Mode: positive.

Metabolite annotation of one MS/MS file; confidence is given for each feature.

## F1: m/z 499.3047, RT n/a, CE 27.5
strong (>30%): 453.299 [C29H41O4+ (loss of CH2O2)] 499.305 [C30H43O6+ (precursor)] 119.086 [C9H11+]
medium (5-30%): 145.101 [C11H13+] 187.148 [C14H19+] 105.070 [C8H9+] 131.086 [C10H11+] 95.086 [C7H11+] 199.148 [C15H19+] 107.086 [C8H11+]
-> Composition C30H43O6+; not identified further.

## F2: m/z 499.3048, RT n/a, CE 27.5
strong (>30%): 453.300 [C29H41O4+ (loss of CH2O2)] 189.164 [C14H21+] 119.086 [C9H11+] 499.305 [C30H43O6+ (precursor)] 95.086 [C7H11+] 105.070 [C8H9+] 187.148 [C14H19+] 145.101 [C11H13+] 107.086 [C8H11+] 133.101 [C10H13+]
-> Composition C30H43O6+; not identified further.

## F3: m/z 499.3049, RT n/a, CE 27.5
strong (>30%): 81.070 [C6H9+] 353.247 [C24H33O2+ (loss of C6H10O4)] 105.070 [C8H9+] 145.101 [C11H13+] 119.086 [C9H11+] 435.289 [C29H39O3+ (loss of CH2O2 + H2O)] 95.086 [C7H11+] 131.085 [C10H11+] 159.117 [C12H15+] 121.101 [C9H13+]
-> Composition C30H43O6+; not identified further.

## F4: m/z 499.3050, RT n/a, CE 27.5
strong (>30%): 119.086 [C9H11+] 187.148 [C14H19+] 81.071 [C6H9+] 145.101 [C11H13+] 95.086 [C7H11+] 435.289 [C29H39O3+ (loss of CH2O2 + H2O)] 105.070 [C8H9+] 107.086 [C8H11+] 93.070 [C7H9+] 121.101 [C9H13+]
-> Composition C30H43O6+; not identified further.

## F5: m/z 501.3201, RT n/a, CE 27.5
strong (>30%): 455.315 [C29H43O4+ (loss of CH2O2)] 119.086 [C9H11+] 501.322 [C30H45O6+ (precursor)] 185.132 [C14H17+] 203.143 [C14H19O+] 105.070 [C8H9+] 145.101 [C11H13+]
medium (5-30%): 157.101 [C12H13+] 465.300 [C30H41O4+ (loss of 2 H2O)] 199.148 [C15H19+]
-> Likely formula C30H44O6 ([M+H]+, ion C30H45O6+).

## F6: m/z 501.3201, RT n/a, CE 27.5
strong (>30%): 187.148 [C14H19+] 409.309 [C28H41O2+ (loss of C2H4O4)] 119.086 [C9H11+] 111.081 [C7H11O+] 121.101 [C9H13+] 145.101 [C11H13+]
medium (5-30%): 413.305 [C27H41O3+ (loss of C3H4O3)] 95.086 [C7H11+] 107.086 [C8H11+] 133.101 [C10H13+]
-> Likely formula C30H44O6 ([M+H]+, ion C30H45O6+).

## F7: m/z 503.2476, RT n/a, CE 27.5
strong (>30%): 149.096 [C10H13O+]
medium (5-30%): 167.106 [C10H15O2+] 121.101 [C9H13+] 69.034 [C4H5O+] 153.054 [C8H9O3+] 191.143 [C13H19O+] 293.174 [C17H25O4+] 111.044 [C6H7O2+] 105.070 [C8H9+] 85.029 [C4H5O2+]
-> Composition C24H39O11+; not identified further.

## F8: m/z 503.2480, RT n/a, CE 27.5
strong (>30%): 133.101 [C10H13+] 191.143 [C13H19O+] 137.096 [C9H13O+] 209.153 [C13H21O2+]
medium (5-30%): 107.086 [C8H11+] 149.132 [C11H17+] 135.080 [C9H11O+] 121.101 [C9H13+] 173.133 [C13H17+] 81.070 [C6H9+]
-> Composition C24H39O11+; not identified further. Class: Fatty Acyls.

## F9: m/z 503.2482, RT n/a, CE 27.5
strong (>30%): 209.153 [C13H21O2+] 165.127 [C11H17O+]
medium (5-30%): 151.112 [C10H15O+] 85.029 [C4H5O2+] 69.034 [C4H5O+] 137.096 [C9H13O+] 121.101 [C9H13+] 149.096 [C10H13O+] 107.086 [C8H11+] 81.071 [C6H9+]
-> Composition C24H39O11+; not identified further. Class: Fatty Acyls.

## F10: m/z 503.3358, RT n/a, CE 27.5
strong (>30%): 457.331 [C29H45O4+ (loss of CH2O2)] 119.086 [C9H11+] 187.148 [C14H19+] 421.310 [C29H41O2+ (loss of CH6O4)] 145.101 [C11H13+] 201.164 [C15H21+] 177.164 [C13H21+] 107.086 [C8H11+] 105.070 [C8H9+] 175.148 [C13H19+]
-> Likely formula C30H46O6 ([M+H]+, ion C30H47O6+).

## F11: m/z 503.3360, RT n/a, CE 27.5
strong (>30%): 119.086 [C9H11+] 457.332 [C29H45O4+ (loss of CH2O2)] 107.086 [C8H11+] 145.101 [C11H13+] 421.310 [C29H41O2+ (loss of CH6O4)] 105.070 [C8H9+] 95.086 [C7H11+] 203.143 [C14H19O+] 81.071 [C6H9+] 133.101 [C10H13+]
-> Likely formula C30H46O6 ([M+H]+, ion C30H47O6+).
Structure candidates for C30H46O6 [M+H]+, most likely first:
- 8% Medicagenic acid, CC1(C)CCC2(C(=O)O)CCC3(C)C(=CCC4C5(C)CC(O)C(O)C(C)(C(=O)O)C5CCC43C)C2C1
- 6% ilexgeninA, CC1CCC2(C(=O)O)CCC3(C)C(=CCC4C5(C)CCC(O)C(C)(C(=O)O)C5CCC43C)C2C1(C)O
- 3% CC1CCC2(C(=O)O)CCC3(C)C(=CC(=O)C4C5(C)CC(O)C(O)C(C)(C)C5CCC43C)C2C1(C)O
- 3% CC1CCC2(C(=O)O)CCC3(C(=O)O)C(=CCC4C5(C)CC(O)C(O)C(C)(C)C5CCC43C)C2C1C
- 80% other

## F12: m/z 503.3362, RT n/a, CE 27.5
strong (>30%): 503.336 [C30H47O6+ (precursor)]
medium (5-30%): 119.086 [C9H11+] 105.070 [C8H9+] 121.101 [C9H13+] 95.086 [C7H11+] 107.086 [C8H11+] 145.101 [C11H13+] 133.101 [C10H13+] 81.070 [C6H9+] 93.070 [C7H9+]
-> Composition C30H47O6+; not identified further.

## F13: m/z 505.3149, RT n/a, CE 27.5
strong (>30%): 487.304 [C29H43O6+ (loss of H2O)] 93.070 [C7H9+] 281.174 [C16H25O4+] 79.055 [C6H7+] 91.055 [C7H7+] 67.055 [C5H7+] 81.070 [C6H9+] 147.117 [C11H15+] 105.070 [C8H9+] 207.138 [C13H19O2+]
-> Composition C29H45O7+; not identified further.

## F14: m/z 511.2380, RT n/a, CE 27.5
strong (>30%): 93.070 [C7H9+] 121.101 [C9H13+] 149.096 [C10H13O+]
medium (5-30%): 311.149 69.034 [C4H5O+] 107.086 [C8H11+] 167.106 [C10H15O2+] 79.055 [C6H7+] 85.029 [C4H5O2+] 91.055 [C7H7+]
-> Likely formula C22H38O13 ([M+H]+, ion C22H39O13+).

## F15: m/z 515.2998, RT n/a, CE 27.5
strong (>30%): 515.300 [C30H43O7+ (precursor)]
medium (5-30%): 497.289 [C30H41O6+ (loss of H2O)] 119.086 [C9H11+] 107.086 [C8H11+] 145.101 [C11H13+] 105.070 [C8H9+] 187.148 [C14H19+] 191.034 [C10H7O4+] 173.132 [C13H17+] 451.285 [C29H39O4+ (loss of CH2O2 + H2O)]
-> Composition C30H43O7+; not identified further.

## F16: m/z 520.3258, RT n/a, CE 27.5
strong (>30%): 397.274 [C26H37O3+ (loss of C3H9NO4)] 443.278 [C27H39O5+ (loss of C2H7NO2)] 379.263 [C26H35O2+ (loss of C3H11NO5)] 425.268 [C27H37O4+ (loss of C2H9NO3)] 109.101 [C8H13+] 95.086 [C7H11+] 157.101 [C12H13+] 105.070 [C8H9+] 407.257 [C27H35O3+ (loss of C2H11NO4)] 107.086 [C8H11+]
-> Likely formula C29H42O7 ([M+NH4]+, ion C29H46NO7+).

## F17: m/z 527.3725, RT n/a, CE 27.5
strong (>30%): 527.372 [C33H51O5+ (precursor)]
medium (5-30%): 67.055 [C5H7+] 81.070 [C6H9+] 91.055 [C7H7+] 93.070 [C7H9+] 105.070 [C8H9+] 131.085 [C10H11+] 79.055 [C6H7+] 435.326 [C30H43O2+ (loss of C3H8O3)] 95.086 [C7H11+]
-> Composition C33H51O5+; not identified further.

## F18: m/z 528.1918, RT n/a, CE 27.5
strong (>30%): 127.039 [C6H7O3+] 109.029 [C6H5O2+] 187.060 [C8H11O5+] 99.044 [C5H7O2+] 205.071 [C8H13O6+] 81.034 [C5H5O+] 97.029 [C5H5O2+]
medium (5-30%): 247.081 [C10H15O7+] 137.096 [C9H13O+] 69.034 [C4H5O+]
-> Likely formula C20H30O15 ([M+NH4]+, ion C20H34NO15+).

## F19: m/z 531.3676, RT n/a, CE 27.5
strong (>30%): 513.357 [C32H49O5+ (loss of H2O)] 67.055 [C5H7+] 81.071 [C6H9+] 93.070 [C7H9+] 531.368 [C32H51O6+ (precursor)] 79.055 [C6H7+] 91.055 [C7H7+] 119.086 [C9H11+] 105.070 [C8H9+] 145.101 [C11H13+]
-> Composition C32H51O6+; not identified further.

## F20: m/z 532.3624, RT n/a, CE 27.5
strong (>30%): 105.070 [C8H9+] 147.117 [C11H15+] 159.117 [C12H15+] 145.101 [C11H13+] 121.101 [C9H13+] 131.086 [C10H11+] 119.086 [C9H11+] 95.086 [C7H11+] 81.070 [C6H9+] 409.308
-> Composition C31H50NO6+; not identified further.

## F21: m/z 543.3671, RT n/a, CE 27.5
strong (>30%): 543.368 [C33H51O6+ (precursor)]
medium (5-30%): 67.055 [C5H7+] 525.357 [C33H49O5+ (loss of H2O)] 81.070 [C6H9+] 91.055 [C7H7+] 79.055 [C6H7+] 93.070 [C7H9+] 131.085 [C10H11+] 105.070 [C8H9+] 55.055 [C4H7+]
-> Composition C33H51O6+; not identified further.

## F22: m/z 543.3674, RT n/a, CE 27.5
strong (>30%): 543.368 [C33H51O6+ (precursor)]
medium (5-30%): 67.055 [C5H7+] 81.070 [C6H9+] 525.357 [C33H49O5+ (loss of H2O)] 105.070 [C8H9+] 79.055 [C6H7+] 91.055 [C7H7+] 93.070 [C7H9+] 131.086 [C10H11+] 119.086 [C9H11+]
-> Composition C33H51O6+; not identified further.

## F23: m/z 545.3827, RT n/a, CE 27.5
strong (>30%): 545.383 [C33H53O6+ (precursor)] 81.070 [C6H9+] 67.055 [C5H7+] 93.070 [C7H9+] 79.055 [C6H7+] 211.132 [C12H19O3+]
medium (5-30%): 81.034 [C5H5O+] 91.055 [C7H7+] 193.122 [C12H17O2+] 95.086 [C7H11+]
-> Composition C33H53O6+; not identified further.

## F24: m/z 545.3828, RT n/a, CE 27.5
strong (>30%): 545.383 [C33H53O6+ (precursor)] 527.372 [C33H51O5+ (loss of H2O)] 81.070 [C6H9+] 67.055 [C5H7+] 93.070 [C7H9+] 79.055 [C6H7+]
medium (5-30%): 95.086 [C7H11+] 81.034 [C5H5O+] 105.070 [C8H9+] 91.055 [C7H7+]
-> Composition C33H53O6+; not identified further.

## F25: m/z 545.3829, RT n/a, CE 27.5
strong (>30%): 545.383 [C33H53O6+ (precursor)] 79.055 [C6H7+] 93.070 [C7H9+] 81.070 [C6H9+] 67.055 [C5H7+] 91.055 [C7H7+]
medium (5-30%): 81.034 [C5H5O+] 211.133 [C12H19O3+] 193.122 [C12H17O2+] 95.086 [C7H11+]
-> Composition C33H53O6+; not identified further.

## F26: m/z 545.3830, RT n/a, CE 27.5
strong (>30%): 545.382 [C33H53O6+ (precursor)] 527.372 [C33H51O5+ (loss of H2O)] 81.070 [C6H9+] 67.055 [C5H7+] 93.070 [C7H9+] 79.055 [C6H7+] 95.086 [C7H11+] 105.070 [C8H9+] 91.055 [C7H7+] 119.086 [C9H11+]
-> Composition C33H53O6+; not identified further.

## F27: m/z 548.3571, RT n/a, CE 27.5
strong (>30%): 105.070 [C8H9+] 159.117 [C12H15+] 145.101 [C11H13+] 119.086 [C9H11+] 157.101 [C12H13+] 133.101 [C10H13+] 131.085 [C10H11+] 147.117 [C11H15+] 81.070 [C6H9+] 107.086 [C8H11+]
-> Composition C31H50NO7+; not identified further.

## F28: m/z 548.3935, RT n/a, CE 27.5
strong (>30%): 453.336 [C30H45O3+ (loss of C2H9NO3)] 109.101 [C8H13+] 435.325 [C30H43O2+ (loss of C2H11NO4)] 95.086 [C7H11+] 81.070 [C6H9+] 69.071 [C5H9+] 107.086 [C8H11+] 105.070 [C8H9+] 159.117 [C12H15+] 133.101 [C10H13+]
-> Likely formula C32H50O6 ([M+NH4]+, ion C32H54NO6+).

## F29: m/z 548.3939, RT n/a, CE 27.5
strong (>30%): 95.086 [C7H11+] 435.325 [C30H43O2+ (loss of C2H11NO4)] 109.101 [C8H13+] 105.070 [C8H9+] 453.335 [C30H45O3+ (loss of C2H9NO3)] 159.117 [C12H15+] 145.101 [C11H13+] 81.070 [C6H9+] 133.101 [C10H13+] 107.086 [C8H11+]
-> Likely formula C32H50O6 ([M+NH4]+, ion C32H54NO6+). Class: Steroids and steroid derivatives.

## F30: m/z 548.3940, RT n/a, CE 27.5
strong (>30%): 453.336 [C30H45O3+ (loss of C2H9NO3)] 109.101 [C8H13+] 69.071 [C5H9+] 95.086 [C7H11+] 435.326 [C30H43O2+ (loss of C2H11NO4)] 81.070 [C6H9+] 297.185 [C20H25O2+] 107.086 [C8H11+] 315.195 [C20H27O3+] 67.055 [C5H7+]
-> Likely formula C32H50O6 ([M+NH4]+, ion C32H54NO6+).
